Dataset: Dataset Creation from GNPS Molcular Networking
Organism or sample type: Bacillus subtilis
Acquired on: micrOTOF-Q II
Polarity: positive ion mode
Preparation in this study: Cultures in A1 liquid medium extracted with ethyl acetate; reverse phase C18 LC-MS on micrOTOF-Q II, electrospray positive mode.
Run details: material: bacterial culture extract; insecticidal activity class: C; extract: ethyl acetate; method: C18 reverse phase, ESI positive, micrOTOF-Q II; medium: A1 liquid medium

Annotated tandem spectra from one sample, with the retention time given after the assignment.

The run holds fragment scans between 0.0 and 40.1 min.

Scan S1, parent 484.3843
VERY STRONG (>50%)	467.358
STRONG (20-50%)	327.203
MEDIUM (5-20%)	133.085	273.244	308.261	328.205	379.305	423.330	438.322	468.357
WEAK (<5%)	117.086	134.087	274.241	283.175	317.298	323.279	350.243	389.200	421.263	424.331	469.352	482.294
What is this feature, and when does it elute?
Ion C24H54NO8+, likely [M+NH4]+ of C24H50O8; structure open. Confidence 0.96. Eluted at 23.54 min.
Possible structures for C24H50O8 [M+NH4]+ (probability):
49% CCCCCCCCCCOCCOCCOCCOCCOCCOCCOCCO
10% CC(C)CCCCCCCOCCOCCOCCOCCOCCOCCOCCO
41% not listed
Peak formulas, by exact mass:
m/z 467.358 C24H51O8+ (NH3 lost)
m/z 423.330 C22H47O7+ (C2H7NO lost)
m/z 379.305 C20H43O6+
m/z 327.203 C14H31O8+
m/z 133.085 C6H13O3+

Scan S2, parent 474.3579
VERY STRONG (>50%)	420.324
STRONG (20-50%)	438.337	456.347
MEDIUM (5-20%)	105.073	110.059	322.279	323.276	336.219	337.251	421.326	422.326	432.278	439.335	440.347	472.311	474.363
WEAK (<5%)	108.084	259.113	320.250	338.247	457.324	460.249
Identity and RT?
The ion is C29H48NO4+. Confidence 0.96. Eluted at 21.24 min.
Peak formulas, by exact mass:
m/z 457.324 C29H45O4+ (NH3 lost)
m/z 456.347 C29H46NO3+ (H2O lost)
m/z 438.337 C29H44NO2+ (2 H2O lost)
m/z 420.324 C29H42NO+ (3 H2O lost)
m/z 110.059 C6H8NO+

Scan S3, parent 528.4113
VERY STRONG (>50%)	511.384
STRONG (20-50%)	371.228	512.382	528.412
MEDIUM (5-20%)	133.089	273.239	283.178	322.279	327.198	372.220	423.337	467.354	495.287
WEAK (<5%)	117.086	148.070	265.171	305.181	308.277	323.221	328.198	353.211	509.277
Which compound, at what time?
The ion is C26H58NO9+. Class: Organooxygen compounds. Confidence 1.00. Eluted at 23.49 min.
Peak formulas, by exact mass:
m/z 528.412 C26H58NO9+ (precursor)
m/z 512.382 C25H54NO9+ (CH4 lost)
m/z 511.384 C26H55O9+ (NH3 lost)
m/z 467.354 C24H51O8+ (C2H7NO lost)
m/z 372.220 C15H34NO9+
m/z 371.228 C16H35O9+
m/z 327.198 C14H31O8+
m/z 273.239 C16H33O3+

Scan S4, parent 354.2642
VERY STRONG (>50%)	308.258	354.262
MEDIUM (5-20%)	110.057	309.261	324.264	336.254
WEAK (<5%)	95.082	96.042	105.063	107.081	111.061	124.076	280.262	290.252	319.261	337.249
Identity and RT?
The ion is C20H36NO4+. Confidence 0.98. Eluted at 23.64 min.
Peak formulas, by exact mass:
m/z 354.262 C20H36NO4+ (precursor)
m/z 336.254 C20H34NO3+ (H2O lost)
m/z 308.258 C19H34NO2+ (CH2O2 lost)
m/z 124.076 C7H10NO+

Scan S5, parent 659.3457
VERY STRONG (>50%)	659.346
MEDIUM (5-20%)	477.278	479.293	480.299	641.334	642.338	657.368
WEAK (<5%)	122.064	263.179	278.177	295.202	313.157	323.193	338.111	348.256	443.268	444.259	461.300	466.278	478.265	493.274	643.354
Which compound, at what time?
Level 4: C41H49F2O3P | [M+H]+. Eluted at 20.88 min.

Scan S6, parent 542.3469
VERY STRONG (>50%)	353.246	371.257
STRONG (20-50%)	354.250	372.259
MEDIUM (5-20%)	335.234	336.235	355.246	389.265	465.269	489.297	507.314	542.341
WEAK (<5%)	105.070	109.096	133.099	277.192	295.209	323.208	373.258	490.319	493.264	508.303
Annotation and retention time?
Ion C32H48NO6+, likely [M+NH4]+ of C32H44O6; structure open. Class: Steroids and steroid derivatives. Confidence 0.93. Eluted at 21.92 min.
Peak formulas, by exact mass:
m/z 542.341 C32H48NO6+ (precursor)
m/z 490.319 C28H44NO6+ (C4H4 lost)
m/z 489.297 C32H41O4+ (2 H2O + NH3 lost)
m/z 389.265 C24H37O4+
m/z 371.257 C24H35O3+
m/z 355.246 C20H35O5+
m/z 353.246 C24H33O2+
m/z 335.234 C24H31O+
m/z 105.070 C8H9+
